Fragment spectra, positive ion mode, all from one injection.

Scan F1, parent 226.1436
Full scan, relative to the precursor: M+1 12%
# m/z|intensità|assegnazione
109.101|100|C8H13+ (C4H7NO3 lost)
67.054|62|C5H7+ (C7H13NO3 lost)
81.070|45|C6H9+ (C6H11NO3 lost)
226.144|33|C12H20NO3+ precursor
76.039|29|
123.117|24|C9H15+ (C3H5NO3 lost)
69.070|16|C5H9+ (C7H11NO3 lost)
79.054|16|C6H7+ (C6H13NO3 lost)
180.138|13|C11H18NO+ (CH2O2 lost)
55.055|12|C4H7+ (C8H13NO3 lost)
151.112|11|C10H15O+ (C2H5NO2 lost)
107.086|7|C8H11+ (C4H9NO3 lost)
158.081|6|C7H12NO3+ (C5H8 lost)
65.039|6|C5H5+ (C7H15NO3 lost)
170.081|6|C8H12NO3+ (C4H8 lost)
95.049|5|C6H7O+ (C6H13NO2 lost)
91.054|4|C7H7+ (C5H13NO3 lost)
133.101|4|C10H13+ (C2H7NO3 lost)
109.065|4|C7H9O+ (C5H11NO2 lost)
95.086|4|C7H11+ (C5H9NO3 lost)
53.003|4|
83.049|3|C5H7O+ (C7H13NO2 lost)
Result: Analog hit: 3-hydroxy-4-decenoic acid | CCCCCC=CC(O)CC(=O)O | [M+H-H2O]+ | delta +57.0215 | +C2H3NO. That gives C12H20NO3+. The formula is firmer than the structure. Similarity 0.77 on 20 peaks. RT = 1.5 min Energy setting: 53.

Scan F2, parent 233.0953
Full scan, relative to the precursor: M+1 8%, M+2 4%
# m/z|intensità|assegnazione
99.026|100|C5H7S+ (C4H10N2O3 lost)
233.096|72|C9H17N2O3S+ precursor
58.065|69|C3H8N+ (C6H9NO3S lost)
58.995|33|C2H3S+ (C7H14N2O3 lost)
116.053|23|C5H10NS+ (C4H7NO3 lost)
65.039|17|C5H5+ (C4H12N2O3S lost)
130.032|16|C5H8NOS+ (C4H9NO2 lost)
82.065|13|C5H8N+ (C4H9NO3S lost)
55.055|7|C4H7+ (C5H10N2O3S lost)
130.086|6|C6H12NO2+ (C3H5NOS lost)
68.050|5|C4H6N+ (C5H11NO3S lost)
83.073|4|
73.011|4|
57.988|3|
216.069|3|
90.055|3|
84.081|3|
86.990|3|
176.038|2|
187.091|2|
67.042|2|
97.011|2|
Result: Likely formula C9H16N2O3S ([M+H]+, ion C9H17N2O3S+). Class: Carboxylic acids and derivatives. RT = 1.5 min Energy setting: 53.
Candidates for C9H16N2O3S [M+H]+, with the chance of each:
- COC(=O)CNC(=O)C1CSC(C)(C)N1, p=0.17
- CC(NC(=O)C1CSC(C)(C)N1)C(=O)O (in silico), p=0.13
- none of these, p=0.70

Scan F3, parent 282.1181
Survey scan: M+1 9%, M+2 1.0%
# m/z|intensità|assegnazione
189.040|100|C7H9O6+ (C3H11NO2 lost)
207.050|81|C7H11O7+ (C3H9NO lost)
115.039|50|C5H7O3+ (C5H13NO5 lost)
157.013|45|
229.071|39|C10H13O6+ (2 H2O + NH3 lost)
55.018|29|C3H3O+
101.023|28|C4H5O3+ (C6H15NO5 lost)
57.034|23|C3H5O+
71.013|23|C3H3O2+
129.019|16|C5H5O4+ (C5H15NO4 lost)
87.044|15|C4H7O2+ (C6H13NO6 lost)
143.034|13|C6H7O4+ (C4H13NO4 lost)
91.055|10|C7H7+ (C3H13NO8 lost)
61.029|10|C2H5O2+
265.093|10|
211.061|9|
89.024|9|C3H5O3+ (C7H15NO5 lost)
207.103|9|
151.040|8|C8H7O3+ (C2H13NO5 lost)
109.029|8|C6H5O2+ (C4H15NO6 lost)
171.029|6|C7H7O5+ (C3H13NO3 lost)
59.050|6|C3H7O+
Result: Likely formula C10H16O8 ([M+NH4]+, ion C10H20NO8+). RT = 1.5 min Energy setting: 53.

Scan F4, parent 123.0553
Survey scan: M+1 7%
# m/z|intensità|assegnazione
123.055|100|C6H7N2O+ precursor
80.050|54|C5H6N+ (HNCO lost)
96.044|17|C5H6NO+ (HCN lost)
53.039|5|C4H5+ (C2H2N2O lost)
78.034|3|C5H4N+ (CH3NO lost)
106.029|1|C6H4NO+ (NH3 lost)
79.042|1|
Result: [M+H]+ of Nicotinamide (C6H6N2O); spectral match. NC(=O)c1cccnc1. Class: Organoheterocyclic compounds > Pyridines and derivatives. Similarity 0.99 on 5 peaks. RT = 1.5 min Energy setting: 53.

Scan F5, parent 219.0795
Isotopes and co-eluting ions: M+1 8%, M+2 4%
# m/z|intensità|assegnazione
99.026|100|C5H7S+ (C3H8N2O3 lost)
58.065|92|C3H8N+ (C5H7NO3S lost)
219.080|64|C8H15N2O3S+ precursor
58.995|52|C2H3S+ (C6H12N2O3 lost)
116.017|20|C4H6NOS+ (C4H9NO2 lost)
116.053|19|C5H10NS+ (C3H5NO3 lost)
65.039|18|C5H5+ (C3H10N2O3S lost)
116.071|15|C5H10NO2+ (C3H5NOS lost)
82.065|13|C5H8N+ (C3H7NO3S lost)
73.011|8|C3H5S+ (C5H10N2O3 lost)
86.990|7|C3H3OS+ (C5H12N2O2 lost)
55.055|7|C4H7+ (C4H8N2O3S lost)
202.053|7|C8H12NO3S+ (NH3 lost)
70.065|6|C4H8N+ (C4H7NO3S lost)
68.050|5|C4H6N+ (C4H9NO3S lost)
83.073|4|
162.022|4|C5H8NO3S+ (C3H7N lost)
144.012|4|
57.987|3|
130.050|3|
76.039|2|
88.022|2|
Result: The ion is C8H15N2O3S+. Class: Carboxylic acids and derivatives. RT = 1.5 min Energy setting: 53.

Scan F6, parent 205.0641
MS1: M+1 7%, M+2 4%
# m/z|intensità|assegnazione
85.011|100|C4H5S+ (C3H8N2O3 lost)
102.037|69|C4H8NS+ (C3H5NO3 lost)
58.995|51|C2H3S+ (C5H10N2O3 lost)
102.055|35|C4H8NO2+ (C3H5NOS lost)
205.064|31|C7H13N2O3S+ precursor
56.050|13|C3H6N+ (C4H7NO3S lost)
116.017|12|C4H6NOS+ (C3H7NO2 lost)
188.038|9|C7H10NO3S+ (NH3 lost)
68.050|6|C4H6N+ (C3H7NO3S lost)
86.990|4|C3H3OS+ (C4H10N2O2 lost)
76.022|4|
57.987|3|
162.022|3|
69.057|3|
144.011|2|
75.026|2|
100.022|2|
76.039|1|
112.039|1|
58.066|1|
88.022|1|
84.044|1|
Result: Likely formula C7H12N2O3S ([M+H]+, ion C7H13N2O3S+). Class: Carboxylic acids and derivatives. RT = 1.6 min Energy setting: 53.
Candidates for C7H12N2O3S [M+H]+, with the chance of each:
- 2-[(2-methyl-1,3-thiazolidine-4-carbonyl)amino]acetic acid, CC1NC(C(=O)NCC(=O)O)CS1, p=0.24
- C=CSCC(N)C(=O)NCC(=O)O (in silico), p=0.04
- none of these, p=0.72

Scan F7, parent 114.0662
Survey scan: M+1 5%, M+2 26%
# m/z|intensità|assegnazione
114.066|100|C4H8N3O+ precursor
86.071|9|C3H8N3+ (CO lost)
104.082|5|
92.004|4|
72.045|2|C3H6NO+ (CH2N2 lost)
72.911|1|
70.966|1|
Result: The ion is C4H8N3O+. RT = 1.6 min Energy setting: 53.
Candidates, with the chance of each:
- Creatinine, Cn1cc(O)nc1N as [M+H]+, p=0.13
- Creatine, CN(CC(=O)O)C(=N)N as [M+H-H2O]+, p=0.08
- none of these, p=0.79

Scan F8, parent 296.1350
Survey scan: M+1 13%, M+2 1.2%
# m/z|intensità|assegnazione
164.093|100|C7H10N5+ (piece *n1cnc2c(N(C)C)ncnc21)
296.135|37|C12H18N5O4+ precursor
121.051|9|C5H5N4+ (C7H13NO4 lost)
120.043|6|
122.059|4|
149.070|4|
162.078|3|C7H8N5+ (piece *n1cnc2c(N(C)C)ncnc21)
152.033|3|
123.067|3|C5H7N4+ (C7H11NO4 lost)
71.060|2|C3H7N2+
57.034|2|C3H5O+
94.040|2|C4H4N3+
55.018|2|C3H3O+
108.043|2|
119.035|2|C5H3N4+ (C7H15NO4 lost)
71.013|2|C3H3O2+
92.000|1|
69.034|1|
148.062|1|C6H6N5+ (C6H12O4 lost)
96.056|1|C4H6N3+
Result: Neutral formula C12H17N5O4 ([M+H]+); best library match N6,N6-Dimethyladenosine, SMILES CN(C)c1ncnc2c1ncn2C1OC(CO)C(O)C1O. Belongs to Nucleosides, nucleotides, and analogues > Purine nucleosides. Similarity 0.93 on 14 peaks. RT = 1.6 min Energy setting: 53.

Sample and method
Source: Mus musculus
Mass spectrometer: Thermo Q Exactive Orbitrap
Preparation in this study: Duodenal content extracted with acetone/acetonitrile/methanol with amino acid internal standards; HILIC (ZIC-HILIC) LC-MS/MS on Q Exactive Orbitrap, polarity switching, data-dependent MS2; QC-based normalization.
Material: duodenum intestinal content
Time: 4 h after injection
Dose: 3 µg per mouse
Treatment: intracerebroventricular leptin
Sample metadata: treatment group: Leptin
Project: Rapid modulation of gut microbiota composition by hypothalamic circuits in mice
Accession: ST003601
